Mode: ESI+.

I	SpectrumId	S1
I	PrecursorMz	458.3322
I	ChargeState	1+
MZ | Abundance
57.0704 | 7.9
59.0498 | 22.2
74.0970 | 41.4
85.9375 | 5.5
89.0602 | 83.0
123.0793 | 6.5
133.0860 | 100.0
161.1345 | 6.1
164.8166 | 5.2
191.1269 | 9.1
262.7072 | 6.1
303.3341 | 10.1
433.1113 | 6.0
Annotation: Composition C21H48NO9+; not identified further. Likely class: Organooxygen compounds. Eluted at 5.3 min.
Peak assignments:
133.0860 C6H13O3+
89.0602 C4H9O2+
59.0498 C3H7O+
57.0704 C4H9+

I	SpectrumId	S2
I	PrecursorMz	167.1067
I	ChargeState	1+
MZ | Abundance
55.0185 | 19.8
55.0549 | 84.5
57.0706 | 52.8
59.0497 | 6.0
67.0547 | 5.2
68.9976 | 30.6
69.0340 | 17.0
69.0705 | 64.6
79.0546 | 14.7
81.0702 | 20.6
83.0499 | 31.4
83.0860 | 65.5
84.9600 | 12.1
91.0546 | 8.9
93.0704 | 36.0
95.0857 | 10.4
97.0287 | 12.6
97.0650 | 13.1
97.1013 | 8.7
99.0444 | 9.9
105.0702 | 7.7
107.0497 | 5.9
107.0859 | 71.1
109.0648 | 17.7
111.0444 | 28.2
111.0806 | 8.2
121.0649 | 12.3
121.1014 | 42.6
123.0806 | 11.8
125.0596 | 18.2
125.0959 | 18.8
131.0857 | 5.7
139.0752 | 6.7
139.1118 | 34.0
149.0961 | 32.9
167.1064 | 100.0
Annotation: Composition C10H15O2+; not identified further. Eluted at 5.3 min.
Peak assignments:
167.1064 C10H15O2+ (precursor)
149.0961 C10H13O+ loss of H2O
139.1118 C9H15O+ loss of CO
139.0752 C8H11O2+ loss of C2H4
131.0857 C10H11+ loss of 2 H2O
125.0959 C8H13O+ loss of C2H2O
125.0596 C7H9O2+ loss of C3H6
123.0806 C8H11O+ loss of C2H4O
121.1014 C9H13+ loss of CH2O2
121.0649 C8H9O+ loss of C2H6O
111.0806 C7H11O+ loss of C3H4O
111.0444 C6H7O2+ loss of C4H8
109.0648 C7H9O+ loss of C3H6O
107.0859 C8H11+ loss of C2H4O2
107.0497 C7H7O+ loss of C3H8O
105.0702 C8H9+ loss of C2H6O2
99.0444 C5H7O2+ loss of C5H8
97.1013 C7H13+ loss of C3H2O2
97.0650 C6H9O+ loss of C4H6O
97.0287 C5H5O2+ loss of C5H10
95.0857 C7H11+ loss of C3H4O2
93.0704 C7H9+ loss of C3H6O2
91.0546 C7H7+ loss of C3H8O2
83.0860 C6H11+ loss of C4H4O2
83.0499 C5H7O+ loss of C5H8O
81.0702 C6H9+ loss of C4H6O2
79.0546 C6H7+ loss of C4H8O2
69.0705 C5H9+ loss of C5H6O2
69.0340 C4H5O+ loss of C6H10O
68.9976 C3HO2+ loss of C7H14
67.0547 C5H7+ loss of C5H8O2
59.0497 C3H7O+ loss of C7H8O
57.0706 C4H9+ loss of C6H6O2
55.0549 C4H7+ loss of C6H8O2
55.0185 C3H3O+ loss of C7H12O

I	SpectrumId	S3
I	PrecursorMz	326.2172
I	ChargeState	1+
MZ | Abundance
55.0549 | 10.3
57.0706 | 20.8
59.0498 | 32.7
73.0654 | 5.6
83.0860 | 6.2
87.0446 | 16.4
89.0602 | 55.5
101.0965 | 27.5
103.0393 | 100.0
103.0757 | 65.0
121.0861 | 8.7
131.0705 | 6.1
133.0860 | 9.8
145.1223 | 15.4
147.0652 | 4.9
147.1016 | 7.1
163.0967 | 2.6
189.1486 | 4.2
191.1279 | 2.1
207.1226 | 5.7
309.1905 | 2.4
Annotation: Likely formula C14H28O7 ([M+NH4]+, ion C14H32NO7+). Eluted at 5.3 min.
Candidates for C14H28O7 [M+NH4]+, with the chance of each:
0.46 2-[2-[2-[2-(2-butoxyethoxy)ethoxy]ethoxy]ethoxy]acetic acid, CCCCOCCOCCOCCOCCOCC(=O)O
0.54 something else
Peak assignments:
207.1226 C9H19O5+ loss of C5H13NO2
189.1486 C10H21O3+ loss of C4H11NO4
147.1016 C7H15O3+ loss of C7H17NO4
147.0652 C6H11O4+ loss of C8H21NO3
145.1223 C8H17O2+ loss of C6H15NO5
133.0860 C6H13O3+ loss of C8H19NO4
131.0705 C6H11O3+ loss of C8H21NO4
121.0861 C5H13O3+
103.0757 C5H11O2+
103.0393 C4H7O3+
101.0965 C6H13O+
89.0602 C4H9O2+
87.0446 C4H7O2+
83.0860 C6H11+
73.0654 C4H9O+
59.0498 C3H7O+
57.0706 C4H9+
55.0549 C4H7+

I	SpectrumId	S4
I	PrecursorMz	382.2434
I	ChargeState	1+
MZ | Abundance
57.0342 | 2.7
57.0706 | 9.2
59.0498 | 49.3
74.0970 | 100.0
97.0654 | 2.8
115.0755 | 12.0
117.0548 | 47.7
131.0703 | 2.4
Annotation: Composition C17H36NO8+; not identified further. Eluted at 5.3 min.
Peak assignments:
117.0548 C5H9O3+
115.0755 C6H11O2+
59.0498 C3H7O+
57.0706 C4H9+

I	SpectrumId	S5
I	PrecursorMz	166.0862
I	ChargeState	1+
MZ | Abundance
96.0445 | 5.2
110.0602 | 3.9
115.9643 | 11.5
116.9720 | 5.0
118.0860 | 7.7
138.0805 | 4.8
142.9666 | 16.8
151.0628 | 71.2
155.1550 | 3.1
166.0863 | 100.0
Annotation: Likely formula C9H11NO2 ([M+H]+, ion C9H12NO2+). Eluted at 5.3 min.
Candidates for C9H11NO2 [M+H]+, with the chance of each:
0.49 4-(Dimethylamino)benzoic acid, CN(C)c1ccc(C(=O)O)cc1
0.06 8-methyl-3,6-dihydro-2H-[1,4]dioxino[2,3-c]azepine, CC1=CNC=C2OCCOC2=C1
0.45 something else
Peak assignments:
166.0863 C9H12NO2+ (precursor)
151.0628 C8H9NO2+•
110.0602 C6H8NO+ loss of C3H4O
96.0445 C5H6NO+ loss of C4H6O

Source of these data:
Source given for the study: environmental samples
MS platform: Q Exactive HF
Preparation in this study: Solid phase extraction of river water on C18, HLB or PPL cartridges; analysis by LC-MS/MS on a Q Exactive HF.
Material: river water dissolved organic matter
Extract: HLB solid phase extraction
Study: Optimization of Solid Phase Extraction for non-targeted LC-MS/MS analysis of river dissolved organic matter
Accession: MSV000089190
